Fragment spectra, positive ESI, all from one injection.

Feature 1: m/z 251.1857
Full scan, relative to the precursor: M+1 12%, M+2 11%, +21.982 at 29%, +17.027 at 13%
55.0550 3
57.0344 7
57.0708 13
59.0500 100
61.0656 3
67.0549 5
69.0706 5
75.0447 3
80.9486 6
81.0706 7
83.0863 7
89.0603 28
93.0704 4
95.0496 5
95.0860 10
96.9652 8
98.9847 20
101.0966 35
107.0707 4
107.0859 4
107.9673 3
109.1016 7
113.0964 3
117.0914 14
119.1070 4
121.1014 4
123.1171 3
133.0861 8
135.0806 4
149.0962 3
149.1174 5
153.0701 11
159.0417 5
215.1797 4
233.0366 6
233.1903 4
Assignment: C12H27O5+; most likely C12H26O5 as [M+H]+. No structure assigned. Confidence 0.98. RT 116 s. Collision energy 27.5.
Fragment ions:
  57.0344 C3H5O+ (C9H22O4 lost)
  57.0708 C4H9+ (C8H18O5 lost)
  59.0500 C3H7O+ (C9H20O4 lost)
  67.0549 C5H7+ (C7H20O5 lost)
  69.0706 C5H9+ (C7H18O5 lost)
  81.0706 C6H9+ (C6H18O5 lost)
  83.0863 C6H11+ (C6H16O5 lost)
  89.0603 C4H9O2+ (C8H18O3 lost)
  93.0704 C7H9+ (C5H18O5 lost)
  95.0496 C6H7O+ (C6H20O4 lost)
  95.0860 C7H11+ (C5H16O5 lost)
  101.0966 C6H13O+ (C6H14O4 lost)
  107.0707 C4H11O3+ (C8H16O2 lost)
  109.1016 C8H13+ (C4H14O5 lost)
  117.0914 C6H13O2+ (C6H14O3 lost)
  119.1070 C6H15O2+ (C6H12O3 lost)
  133.0861 C6H13O3+ (C6H14O2 lost)

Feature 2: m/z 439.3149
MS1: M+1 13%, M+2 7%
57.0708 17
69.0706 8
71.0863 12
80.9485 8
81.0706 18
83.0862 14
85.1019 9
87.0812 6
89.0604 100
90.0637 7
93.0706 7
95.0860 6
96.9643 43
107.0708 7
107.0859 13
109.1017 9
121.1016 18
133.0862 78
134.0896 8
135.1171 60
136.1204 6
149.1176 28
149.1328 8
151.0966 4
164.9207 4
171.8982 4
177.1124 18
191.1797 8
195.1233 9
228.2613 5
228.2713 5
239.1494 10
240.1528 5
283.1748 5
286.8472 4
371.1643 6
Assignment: Ion formula C22H44N2NaO5+; adduct and structure open. This ion alone may not settle the call. Confidence 0.92. RT 117 s. Collision energy 27.5.
Fragment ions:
  57.0708 C4H9+
  69.0706 C5H9+
  71.0863 C5H11+
  81.0706 C6H9+
  83.0862 C6H11+
  85.1019 C6H13+
  87.0812 C5H11O+
  93.0706 C7H9+
  95.0860 C7H11+
  107.0708 C4H11O3+
  107.0859 C8H11+
  109.1017 C8H13+
  151.0966 C6H15O4+
  191.1797 C14H23+
  195.1233 C8H19O5+

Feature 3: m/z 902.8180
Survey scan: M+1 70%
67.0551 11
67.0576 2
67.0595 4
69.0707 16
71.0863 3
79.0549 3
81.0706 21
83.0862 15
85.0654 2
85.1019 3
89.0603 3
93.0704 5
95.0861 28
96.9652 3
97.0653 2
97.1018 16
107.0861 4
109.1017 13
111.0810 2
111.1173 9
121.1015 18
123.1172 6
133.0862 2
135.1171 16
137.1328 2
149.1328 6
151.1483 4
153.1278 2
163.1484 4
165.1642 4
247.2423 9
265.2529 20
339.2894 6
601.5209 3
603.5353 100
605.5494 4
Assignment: [M+NH4]+ of TG 54:3, C57H104O6 (rule-based lipid annotation). RT 117 s. Collision energy 27.5.
Fragment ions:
  67.0551 C5H7+
  69.0707 C5H9+
  81.0706 C6H9+
  83.0862 C6H11+
  93.0704 C7H9+
  95.0861 C7H11+
  97.1018 C7H13+
  107.0861 C8H11+
  109.1017 C8H13+
  111.1173 C8H15+
  151.1483 C11H19+
  163.1484 C12H19+
  247.2423 C18H31+
  265.2529 C18H33O+

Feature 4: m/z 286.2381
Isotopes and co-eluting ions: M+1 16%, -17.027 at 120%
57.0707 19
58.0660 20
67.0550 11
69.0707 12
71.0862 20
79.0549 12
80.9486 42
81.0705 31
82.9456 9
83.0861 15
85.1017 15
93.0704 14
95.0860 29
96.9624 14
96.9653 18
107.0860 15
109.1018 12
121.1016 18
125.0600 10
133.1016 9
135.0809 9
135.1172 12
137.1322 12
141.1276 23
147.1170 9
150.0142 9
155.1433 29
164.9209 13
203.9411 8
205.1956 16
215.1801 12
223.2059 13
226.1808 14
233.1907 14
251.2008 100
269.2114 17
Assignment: Ion formula C16H32NO3+; adduct and structure open. Confidence 0.97. RT 117 s. Collision energy 27.5.
Fragment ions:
  57.0707 C4H9+
  67.0550 C5H7+
  69.0707 C5H9+
  71.0862 C5H11+
  79.0549 C6H7+
  81.0705 C6H9+
  83.0861 C6H11+
  85.1017 C6H13+
  93.0704 C7H9+ (C9H23NO3 lost)
  95.0860 C7H11+ (C9H21NO3 lost)
  107.0860 C8H11+ (C8H21NO3 lost)
  109.1018 C8H13+ (C8H19NO3 lost)
  125.0600 C7H9O2+ (C9H23NO lost)
  133.1016 C10H13+ (C6H19NO3 lost)
  135.0809 C9H11O+ (C7H21NO2 lost)
  141.1276 C9H17O+ (C7H15NO2 lost)
  147.1170 C11H15+ (C5H17NO3 lost)
  155.1433 C10H19O+ (C6H13NO2 lost)
  205.1956 C15H25+ (CH7NO3 lost)
  215.1801 C16H23+ (H9NO3 lost)
  223.2059 C15H27O+ (CH5NO2 lost)
  226.1808 C13H24NO2+ (C3H8O lost)
  233.1907 C16H25O+ (2 H2O + NH3 lost)
  251.2008 C16H27O2+ (H2O + NH3 lost)

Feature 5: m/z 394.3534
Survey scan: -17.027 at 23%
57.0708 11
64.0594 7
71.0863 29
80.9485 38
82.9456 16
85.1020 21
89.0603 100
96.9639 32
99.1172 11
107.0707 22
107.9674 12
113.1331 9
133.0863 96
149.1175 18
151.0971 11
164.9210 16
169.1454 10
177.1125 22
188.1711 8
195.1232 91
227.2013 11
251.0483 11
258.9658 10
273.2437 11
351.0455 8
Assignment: C21H48NO5+; most likely C21H44O5 as [M+NH4]+. No structure assigned. Class: Organooxygen compounds. Confidence 0.92. RT 118 s. Collision energy 27.5.
Ranked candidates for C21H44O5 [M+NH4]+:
  2-[2-[2-(2-tridecoxyethoxy)ethoxy]ethoxy]ethanol, CCCCCCCCCCCCCOCCOCCOCCOCCO, p=0.30
  2-[2-[2-[2-(11-methyldodecoxy)ethoxy]ethoxy]ethoxy]ethanol, CC(C)CCCCCCCCCCOCCOCCOCCOCCO, p=0.05
  something else, p=0.65
Fragment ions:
  57.0708 C4H9+
  71.0863 C5H11+
  85.1020 C6H13+
  99.1172 C7H15+
  107.0707 C4H11O3+
  113.1331 C8H17+
  151.0971 C6H15O4+
  195.1232 C8H19O5+ (C13H29N lost)

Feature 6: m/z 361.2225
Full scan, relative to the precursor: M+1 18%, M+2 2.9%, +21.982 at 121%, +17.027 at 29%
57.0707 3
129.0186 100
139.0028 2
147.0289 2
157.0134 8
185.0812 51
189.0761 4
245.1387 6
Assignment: Tributyl citrate, C18H32O7, [M+H]+, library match (level 2). SMILES CCCCOC(=O)CC(O)(CC(=O)OCCCC)C(=O)OCCCC. RT 118 s. Collision energy 27.5.
Fragment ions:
  57.0707 C4H9+ (*CCCC)
  129.0186 C5H5O4+
  157.0134 C6H5O5+
  185.0812 C9H13O4+ (C9H20O3 lost)

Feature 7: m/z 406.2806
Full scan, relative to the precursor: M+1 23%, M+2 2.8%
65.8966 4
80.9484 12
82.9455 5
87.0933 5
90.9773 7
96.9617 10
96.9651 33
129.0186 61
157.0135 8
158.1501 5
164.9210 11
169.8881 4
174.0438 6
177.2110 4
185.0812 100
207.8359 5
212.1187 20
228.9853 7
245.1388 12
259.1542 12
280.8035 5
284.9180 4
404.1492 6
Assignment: C20H40NO7+; most likely C20H36O7 as [M+NH4]+. No structure assigned. Class: Carboxylic acids and derivatives. Confidence 0.91. RT 119 s. Collision energy 27.5.
Ranked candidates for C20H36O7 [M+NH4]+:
  CCCCCCOC(=O)C(O)(CC(=O)OCCCC)CC(=O)OCCCC, p=0.20
  CCCCCCOC(=O)CC(O)(CC(=O)OCCCC)C(=O)OCCCC (in silico), p=0.12
  something else, p=0.68
Fragment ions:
  129.0186 C5H5O4+
  157.0135 C6H5O5+
  185.0812 C9H13O4+
  245.1388 C12H21O5+ (C8H19NO2 lost)

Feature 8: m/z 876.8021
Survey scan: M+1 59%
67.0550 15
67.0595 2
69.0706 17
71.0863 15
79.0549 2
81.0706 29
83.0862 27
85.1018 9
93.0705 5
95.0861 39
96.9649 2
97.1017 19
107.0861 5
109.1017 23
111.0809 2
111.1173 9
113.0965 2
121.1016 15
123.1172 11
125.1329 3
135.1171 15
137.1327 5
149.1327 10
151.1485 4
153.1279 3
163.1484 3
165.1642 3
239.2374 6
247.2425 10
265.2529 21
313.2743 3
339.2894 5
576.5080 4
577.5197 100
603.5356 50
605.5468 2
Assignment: Lipid: TG 52:2 (C55H102O6, [M+NH4]+). RT 119 s. Collision energy 27.5.
Fragment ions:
  67.0550 C5H7+
  69.0706 C5H9+
  71.0863 C5H11+
  81.0706 C6H9+
  83.0862 C6H11+
  85.1018 C6H13+
  93.0705 C7H9+
  95.0861 C7H11+
  97.1017 C7H13+
  107.0861 C8H11+
  109.1017 C8H13+
  111.1173 C8H15+
  151.1485 C11H19+
  239.2374 C16H31O+
  247.2425 C18H31+
  265.2529 C18H33O+
  577.5197 C37H69O4+
  603.5356 C39H71O4+

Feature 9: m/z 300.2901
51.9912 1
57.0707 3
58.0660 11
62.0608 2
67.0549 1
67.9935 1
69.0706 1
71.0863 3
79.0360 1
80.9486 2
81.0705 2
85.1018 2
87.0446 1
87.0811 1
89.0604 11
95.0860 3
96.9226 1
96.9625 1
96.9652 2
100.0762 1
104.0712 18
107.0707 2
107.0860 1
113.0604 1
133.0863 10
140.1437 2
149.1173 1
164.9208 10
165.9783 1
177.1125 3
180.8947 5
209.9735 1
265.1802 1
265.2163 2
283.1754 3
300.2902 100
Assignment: Ion formula C18H38NO2+; adduct and structure open. Confidence 0.99. RT 120 s. Collision energy 27.5.
Fragment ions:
  57.0707 C4H9+
  58.0660 C3H8N+
  62.0608 C2H8NO+
  67.0549 C5H7+
  69.0706 C5H9+
  71.0863 C5H11+
  81.0705 C6H9+
  85.1018 C6H13+
  87.0446 C4H7O2+
  87.0811 C5H11O+
  95.0860 C7H11+
  100.0762 C5H10NO+
  104.0712 C4H10NO2+ (C14H28 lost)
  107.0860 C8H11+ (C10H27NO2 lost)
  113.0604 C6H9O2+ (C12H29N lost)
  140.1437 C9H18N+ (C9H20O2 lost)
  300.2902 C18H38NO2+ (precursor)

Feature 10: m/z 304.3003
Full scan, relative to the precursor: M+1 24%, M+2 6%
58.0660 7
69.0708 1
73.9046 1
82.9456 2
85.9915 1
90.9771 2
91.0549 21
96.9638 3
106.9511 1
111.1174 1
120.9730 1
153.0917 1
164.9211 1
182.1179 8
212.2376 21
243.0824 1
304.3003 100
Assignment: Benzododecinium, CCCCCCCCCCCC[N+](C)(C)Cc1ccccc1 or a close isomer (C21H38N, [M]+). Confidence 0.98. RT 120 s. Collision energy 27.5.
Ranked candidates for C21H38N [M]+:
  Benzododecinium, CCCCCCCCCCCC[N+](C)(C)Cc1ccccc1, p=0.98
  something else, p=0.02
Fragment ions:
  58.0660 C3H8N+
  91.0549 C7H7+
  111.1174 C8H15+ (C13H23N lost)
  212.2376 C14H30N+ (C7H8 lost)
  304.3003 C21H38N+ (precursor)

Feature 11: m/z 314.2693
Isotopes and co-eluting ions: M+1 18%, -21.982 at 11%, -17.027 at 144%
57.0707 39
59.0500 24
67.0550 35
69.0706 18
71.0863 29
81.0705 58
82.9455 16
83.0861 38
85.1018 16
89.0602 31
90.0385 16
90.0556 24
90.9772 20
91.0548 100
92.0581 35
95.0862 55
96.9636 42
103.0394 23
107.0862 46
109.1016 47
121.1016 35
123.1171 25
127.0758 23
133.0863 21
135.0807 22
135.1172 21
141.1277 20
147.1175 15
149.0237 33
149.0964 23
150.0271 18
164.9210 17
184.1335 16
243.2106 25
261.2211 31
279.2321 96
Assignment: Ion formula C18H36NO3+; adduct and structure open. Confidence 1.00. RT 120 s. Collision energy 27.5.
Fragment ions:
  57.0707 C4H9+
  59.0500 C3H7O+
  67.0550 C5H7+
  69.0706 C5H9+
  71.0863 C5H11+
  81.0705 C6H9+
  83.0861 C6H11+
  85.1018 C6H13+
  91.0548 C7H7+
  95.0862 C7H11+
  103.0394 C4H7O3+
  107.0862 C8H11+
  109.1016 C8H13+
  127.0758 C7H11O2+ (C11H25NO lost)
  135.0807 C9H11O+ (C9H25NO2 lost)
  141.1277 C9H17O+ (C9H19NO2 lost)
  147.1175 C11H15+ (C7H21NO3 lost)
  149.0964 C10H13O+ (C8H23NO2 lost)
  184.1335 C10H18NO2+ (C8H18O lost)

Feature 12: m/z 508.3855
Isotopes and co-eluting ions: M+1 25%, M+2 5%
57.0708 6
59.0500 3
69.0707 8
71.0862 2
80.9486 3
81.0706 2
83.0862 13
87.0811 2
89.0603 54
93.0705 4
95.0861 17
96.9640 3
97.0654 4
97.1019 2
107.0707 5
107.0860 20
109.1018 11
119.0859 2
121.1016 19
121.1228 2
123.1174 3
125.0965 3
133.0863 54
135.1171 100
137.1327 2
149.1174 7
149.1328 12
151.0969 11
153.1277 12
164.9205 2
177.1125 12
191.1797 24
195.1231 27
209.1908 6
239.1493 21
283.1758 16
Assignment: C26H54NO8+; most likely C26H50O8 as [M+NH4]+. No structure assigned. Confidence 0.78. RT 121 s. Collision energy 27.5.
Fragment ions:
  57.0708 C4H9+
  69.0707 C5H9+
  83.0862 C6H11+
  89.0603 C4H9O2+
  93.0705 C7H9+
  95.0861 C7H11+
  97.0654 C6H9O+
  107.0707 C4H11O3+
  107.0860 C8H11+
  109.1018 C8H13+
  133.0863 C6H13O3+
  151.0969 C6H15O4+
  153.1277 C10H17O+
  177.1125 C8H17O4+
  191.1797 C14H23+
  195.1231 C8H19O5+
  209.1908 C14H25O+
  239.1493 C10H23O6+
  283.1758 C12H27O7+

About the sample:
Species: Homo sapiens
MS platform: Thermo Q Exactive Orbitrap
Preparation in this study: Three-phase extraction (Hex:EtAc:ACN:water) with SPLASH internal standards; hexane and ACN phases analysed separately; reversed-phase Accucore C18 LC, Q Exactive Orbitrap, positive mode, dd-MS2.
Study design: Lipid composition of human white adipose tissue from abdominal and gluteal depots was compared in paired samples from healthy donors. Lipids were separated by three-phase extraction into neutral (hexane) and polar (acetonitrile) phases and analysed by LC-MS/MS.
This injection: extract: hexane phase (neutral lipids); material: adipose tissue; clinical group: healthy; extraction phase: HEX
Title: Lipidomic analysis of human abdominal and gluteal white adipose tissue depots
